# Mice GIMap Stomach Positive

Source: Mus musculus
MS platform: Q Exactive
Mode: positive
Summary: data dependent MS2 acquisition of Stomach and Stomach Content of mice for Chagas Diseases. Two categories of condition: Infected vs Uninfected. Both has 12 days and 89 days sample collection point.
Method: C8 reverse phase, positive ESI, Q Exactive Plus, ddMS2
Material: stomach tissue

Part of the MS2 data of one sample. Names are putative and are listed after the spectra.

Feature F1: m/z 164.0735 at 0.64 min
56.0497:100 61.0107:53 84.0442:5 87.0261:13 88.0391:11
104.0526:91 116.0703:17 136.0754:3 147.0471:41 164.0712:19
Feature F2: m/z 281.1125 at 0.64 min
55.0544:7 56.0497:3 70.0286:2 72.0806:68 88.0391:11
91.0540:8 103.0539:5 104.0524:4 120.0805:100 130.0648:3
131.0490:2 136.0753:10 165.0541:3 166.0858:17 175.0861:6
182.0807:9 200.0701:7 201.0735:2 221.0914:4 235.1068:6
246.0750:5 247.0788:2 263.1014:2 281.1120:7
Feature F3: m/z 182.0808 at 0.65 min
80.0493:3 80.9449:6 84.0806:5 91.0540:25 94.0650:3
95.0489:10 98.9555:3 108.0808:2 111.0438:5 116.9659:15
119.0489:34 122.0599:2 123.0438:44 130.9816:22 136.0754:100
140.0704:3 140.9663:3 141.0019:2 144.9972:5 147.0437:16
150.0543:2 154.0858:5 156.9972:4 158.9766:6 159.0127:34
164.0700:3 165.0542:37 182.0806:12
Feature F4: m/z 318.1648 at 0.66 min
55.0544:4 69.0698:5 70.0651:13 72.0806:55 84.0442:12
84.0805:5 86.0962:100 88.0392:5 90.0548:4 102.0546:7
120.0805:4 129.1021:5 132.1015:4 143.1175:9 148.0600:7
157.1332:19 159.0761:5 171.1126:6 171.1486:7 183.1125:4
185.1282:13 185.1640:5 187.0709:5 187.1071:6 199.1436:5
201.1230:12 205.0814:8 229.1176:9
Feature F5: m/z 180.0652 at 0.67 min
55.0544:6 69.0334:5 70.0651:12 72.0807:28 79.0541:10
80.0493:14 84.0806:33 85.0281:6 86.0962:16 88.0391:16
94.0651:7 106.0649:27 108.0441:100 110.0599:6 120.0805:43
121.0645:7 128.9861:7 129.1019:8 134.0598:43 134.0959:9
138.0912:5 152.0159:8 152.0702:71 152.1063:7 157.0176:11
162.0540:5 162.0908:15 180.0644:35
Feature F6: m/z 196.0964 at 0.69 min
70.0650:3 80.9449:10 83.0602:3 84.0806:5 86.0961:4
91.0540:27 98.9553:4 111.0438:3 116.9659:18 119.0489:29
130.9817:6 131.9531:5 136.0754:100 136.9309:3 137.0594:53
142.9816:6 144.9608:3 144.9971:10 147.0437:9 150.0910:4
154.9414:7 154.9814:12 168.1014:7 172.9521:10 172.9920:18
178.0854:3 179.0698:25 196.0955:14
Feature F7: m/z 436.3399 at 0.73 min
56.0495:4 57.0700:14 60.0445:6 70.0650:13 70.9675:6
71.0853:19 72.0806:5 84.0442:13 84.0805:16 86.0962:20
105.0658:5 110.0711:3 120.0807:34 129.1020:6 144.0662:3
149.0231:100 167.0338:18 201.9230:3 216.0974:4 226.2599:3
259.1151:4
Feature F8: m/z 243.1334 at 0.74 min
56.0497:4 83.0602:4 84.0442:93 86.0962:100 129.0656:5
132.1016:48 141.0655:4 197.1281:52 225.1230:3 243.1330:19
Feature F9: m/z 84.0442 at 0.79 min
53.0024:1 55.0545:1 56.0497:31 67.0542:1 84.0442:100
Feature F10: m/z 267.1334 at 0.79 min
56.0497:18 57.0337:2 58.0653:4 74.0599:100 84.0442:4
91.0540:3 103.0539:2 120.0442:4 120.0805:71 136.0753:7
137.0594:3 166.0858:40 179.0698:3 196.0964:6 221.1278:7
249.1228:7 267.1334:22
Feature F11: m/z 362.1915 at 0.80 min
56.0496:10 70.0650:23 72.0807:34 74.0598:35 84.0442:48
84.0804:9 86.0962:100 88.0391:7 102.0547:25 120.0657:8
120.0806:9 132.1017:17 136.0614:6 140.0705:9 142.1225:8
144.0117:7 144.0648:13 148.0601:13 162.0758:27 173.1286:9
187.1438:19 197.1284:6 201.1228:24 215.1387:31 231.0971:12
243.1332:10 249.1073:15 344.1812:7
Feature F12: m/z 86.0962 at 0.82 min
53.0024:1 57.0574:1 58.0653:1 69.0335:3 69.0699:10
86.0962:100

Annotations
F1 (164.0735): Level 2: Methionine methyl ester | C6H13NO2S | [M+H]+ | COC(=O)C(N)CCSC.
Assigned peaks: 56.0497: C3H6N+ (loss of C3H8O2S); 61.0107: C2H5S+ (loss of C4H9NO2); 84.0442: C4H6NO+ (loss of C2H8OS); 87.0261: C4H7S+ (loss of C2H7NO2); 88.0391: C3H6NO2+ (loss of C3H8S); 104.0526: C4H10NS+ (loss of C2H4O2); 116.0703: C5H10NO2+ (loss of CH4S); 147.0471: C6H11O2S+ (loss of NH3)
F2 (281.1125): Level 3: C13H16N2O5 | [M+H]+ | Asp-Phe or isomer | C(=O)(O)C(Cc1ccccc1)N=C(O)C(N)CC(=O)O.
Assigned peaks: 70.0286: C3H4NO+; 88.0391: C3H6NO2+ (loss of C10H11NO3); 91.0540: C7H7+ (loss of C6H10N2O5); 103.0539: C8H7+ (loss of C5H10N2O5); 120.0805: C8H10N+ (loss of C5H7NO5); 130.0648: C9H8N+ (loss of C4H9NO5); 131.0490: C9H7O+ (loss of C4H10N2O4); 166.0858: C9H12NO2+ (loss of C4H5NO3); 175.0861: C10H11N2O+ (loss of C3H6O4); 200.0701: C12H10NO2+ (loss of CH7NO3); 221.0914: C11H13N2O3+ (loss of C2H4O2); 235.1068: C12H15N2O3+ (loss of CH2O2); 246.0750: C13H12NO4+ (loss of H2O + NH3); 281.1120: C13H17N2O5+ (precursor)
F3 (182.0808): The ion is C9H12NO3+. Class: Carboxylic acids and derivatives. May be an in-source fragment. (p = 1.00).
Assigned peaks: 84.0806: C5H10N+ (loss of C4H2O3); 91.0540: C7H7+ (loss of C2H5NO3); 95.0489: C6H7O+ (loss of C3H5NO2); 111.0438: C6H7O2+ (loss of C3H5NO); 119.0489: C8H7O+ (loss of CH5NO2); 123.0438: C7H7O2+ (loss of C2H5NO); 136.0754: C8H10NO+ (loss of CH2O2); 147.0437: C9H7O2+ (loss of H2O + NH3); 154.0858: C8H12NO2+ (loss of CO); 165.0542: C9H9O3+ (loss of NH3); 182.0806: C9H12NO3+ (precursor)
F4 (318.1648): Ion C13H24N3O6+, likely [M+H]+ of C13H23N3O6; structure open. (p = 0.96).
Candidates for C13H23N3O6 [M+H]+, with the chance of each: Ala-Val-Glu, CC(N)C(=O)NC(C(=O)NC(CCC(=O)O)C(=O)O)C(C)C (0.09); Val-Ala-Glu, CC(NC(=O)C(N)C(C)C)C(=O)NC(CCC(=O)O)C(=O)O (0.07); Gly-Ile-Glu, CCC(C)C(NC(=O)CN)C(=O)NC(CCC(=O)O)C(=O)O (0.03); none of these (0.81)
Assigned peaks: 69.0698: C5H9+; 70.0651: C4H8N+; 72.0806: C4H10N+; 84.0442: C4H6NO+; 84.0805: C5H10N+; 86.0962: C5H12N+; 88.0392: C3H6NO2+; 90.0548: C3H8NO2+; 102.0546: C4H8NO2+; 129.1021: C6H13N2O+ (loss of C7H11NO5); 143.1175: C7H15N2O+ (loss of C6H9NO5); 148.0600: C5H10NO4+ (loss of C8H14N2O2); 157.1332: C8H17N2O+ (loss of C5H7NO5); 159.0761: C6H11N2O3+ (loss of C7H13NO3); 171.1126: C8H15N2O2+ (loss of C5H9NO4); 171.1486: C9H19N2O+ (loss of C4H5NO5); 185.1282: C9H17N2O2+ (loss of C4H7NO4); 185.1640: C10H21N2O+ (loss of C3H3NO5); 187.0709: C7H11N2O4+ (loss of C6H13NO2); 187.1071: C8H15N2O3+ (loss of C5H9NO3); 199.1436: C10H19N2O2+ (loss of C3H5NO4); 201.1230: C9H17N2O3+ (loss of C4H7NO3); 205.0814: C7H13N2O5+ (loss of C6H11NO); 229.1176: C10H17N2O4+ (loss of C3H7NO2)
F5 (180.0652): The ion is C9H10NO3+. (p = 1.00).
Candidates, with the chance of each: alapyridaine, CC(C(=O)[O-])[n+]1cc(O)ccc1CO as [M+H-H2O]+ (0.04); 2-[2-formyl-5-(hydroxymethyl)pyrrol-1-yl]propanoic acid, CC(C(=O)O)n1c(C=O)ccc1CO as [M+H-H2O]+ (in silico) (0.04); CC1C(=O)OCc2ccc(C=O)n21 as [M+H]+ (0.03); none of these (0.89)
Assigned peaks: 55.0544: C4H7+ (loss of C5H3NO3); 69.0334: C4H5O+ (loss of C5H5NO2); 79.0541: C6H7+ (loss of C3H3NO3); 80.0493: C5H6N+ (loss of C4H4O3); 85.0281: C4H5O2+ (loss of C5H5NO); 88.0391: C3H6NO2+ (loss of C6H4O); 94.0651: C6H8N+ (loss of C3H2O3); 106.0649: C7H8N+ (loss of C2H2O3); 108.0441: C6H6NO+ (loss of C3H4O2); 110.0599: C6H8NO+ (loss of C3H2O2); 121.0645: C8H9O+ (loss of CHNO2); 134.0598: C8H8NO+ (loss of CH2O2); 152.0702: C8H10NO2+ (loss of CO); 162.0540: C9H8NO2+ (loss of H2O); 180.0644: C9H10NO3+ (precursor)
F6 (196.0964): C10H13NO3, [M+H]+: Tyrosine methyl ester or an isomer (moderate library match). COC(=O)C(N)Cc1ccc(O)cc1.
Assigned peaks: 91.0540: C7H7+ (loss of C3H7NO3); 119.0489: C8H7O+ (loss of C2H7NO2); 136.0754: C8H10NO+ (loss of C2H4O2); 137.0594: C8H9O2+ (loss of C2H5NO); 147.0437: C9H7O2+ (loss of CH7NO); 179.0698: C10H11O3+ (loss of NH3); 196.0955: C10H14NO3+ (precursor)
F7 (436.3399): The ion is C26H46NO4+.
Assigned peaks: 57.0700: C4H9+; 71.0853: C5H11+; 149.0231: C8H5O3+; 167.0338: C8H7O4+
F8 (243.1334): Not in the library, but it fragments like Pyroglutamylvaline (CC(C)C(NC(=O)C1CCC(=O)N1)C(=O)O) offset by +14.0157 = +CH2. So [M+H]+ of C11H18N2O4. Likely change: one more CH2 (methylated form or homolog). Treat the relationship as a lead only.
Assigned peaks: 56.0497: C3H6N+ (loss of C8H13NO4); 84.0442: C4H6NO+ (loss of C7H13NO3); 86.0962: C5H12N+ (loss of C6H7NO4); 129.0656: C5H9N2O2+ (loss of C6H10O2); 132.1016: C6H14NO2+ (loss of C5H5NO2); 197.1281: C10H17N2O2+ (loss of CH2O2); 225.1230: C11H17N2O3+ (loss of H2O); 243.1330: C11H19N2O4+ (precursor)
F9 (84.0442): The ion is C4H6NO+. May be an in-source fragment. (p = 0.99).
Assigned peaks: 56.0497: C3H6N+ (loss of CO); 84.0442: C4H6NO+ (precursor)
F10 (267.1334): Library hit: H-Thr-Phe-OH; C13H18N2O4; [M+H]+; CC(O)C(N)C(=O)NC(Cc1ccccc1)C(=O)O.
Assigned peaks: 56.0497: C3H6N+; 57.0337: C3H5O+; 58.0653: C3H8N+; 74.0599: C3H8NO+ (loss of C10H11NO3); 84.0442: C4H6NO+ (loss of C9H13NO3); 91.0540: C7H7+ benzyl/tropylium; 120.0805: C8H10N+ phenylalanine immonium; 136.0753: C8H10NO+ (loss of C5H9NO3); 137.0594: C8H9O2+ (loss of C5H10N2O2); 166.0858: C9H12NO2+ (*NC(Cc1ccccc1)C(=O)O); 221.1278: C12H17N2O2+ (loss of CH2O2); 249.1228: C13H17N2O3+ (loss of H2O); 267.1334: C13H19N2O4+ (precursor)
F11 (362.1915): Ion C15H28N3O7+, likely [M+H]+ of C15H27N3O7; structure open.
Assigned peaks: 56.0496: C3H6N+; 70.0650: C4H8N+; 72.0807: C4H10N+; 74.0598: C3H8NO+; 84.0442: C4H6NO+; 84.0804: C5H10N+; 86.0962: C5H12N+; 88.0391: C3H6NO2+; 102.0547: C4H8NO2+; 120.0657: C4H10NO3+; 120.0806: C8H10N+; 132.1017: C6H14NO2+; 140.0705: C7H10NO2+; 142.1225: C8H16NO+; 144.0648: C6H10NO3+; 148.0601: C5H10NO4+; 162.0758: C6H12NO4+; 173.1286: C8H17N2O2+ (loss of C7H11NO5); 187.1438: C9H19N2O2+ (loss of C6H9NO5); 197.1284: C10H17N2O2+ (loss of C5H11NO5); 201.1228: C9H17N2O3+ (loss of C6H11NO4); 215.1387: C10H19N2O3+ (loss of C5H9NO4); 231.0971: C9H15N2O5+ (loss of C6H13NO2); 243.1332: C11H19N2O4+ (loss of C4H9NO3); 249.1073: C9H17N2O6+ (loss of C6H11NO); 344.1812: C15H26N3O6+ (loss of H2O)
F12 (86.0962): The ion is C5H12N+. May be an in-source fragment.
Assigned peaks: 58.0653: C3H8N+ (loss of C2H4); 69.0699: C5H9+ (loss of NH3); 86.0962: C5H12N+ (precursor)
